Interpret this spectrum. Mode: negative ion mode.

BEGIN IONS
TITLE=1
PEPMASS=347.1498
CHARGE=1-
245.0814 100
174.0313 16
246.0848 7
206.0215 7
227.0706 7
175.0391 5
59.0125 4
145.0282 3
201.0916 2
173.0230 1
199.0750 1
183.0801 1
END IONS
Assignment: Likely formula C19H24O6 ([M-H]-, ion C19H23O6-). Estimated probability 0.98. Energy setting: 27.5.
Ranked candidates for C19H24O6 [M-H]-: CC(C)C(=O)Cc1c(OCC(O)C(C)(C)O)ccc2ccc(=O)oc12 42%; COC(=O)C(C)CC(C)=CCc1c(O)c2c(c(C)c1OC)COC2=O 4%; other 54%
Peak formulas, by exact mass: 245.0814 C14H13O4-

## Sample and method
Organism listed for the study: Citrus trifoliata
Mass spectrometer: Q Exactive
Study: Reference metabolome of Citrus trifoliata, several tissues, redundant spectra removed
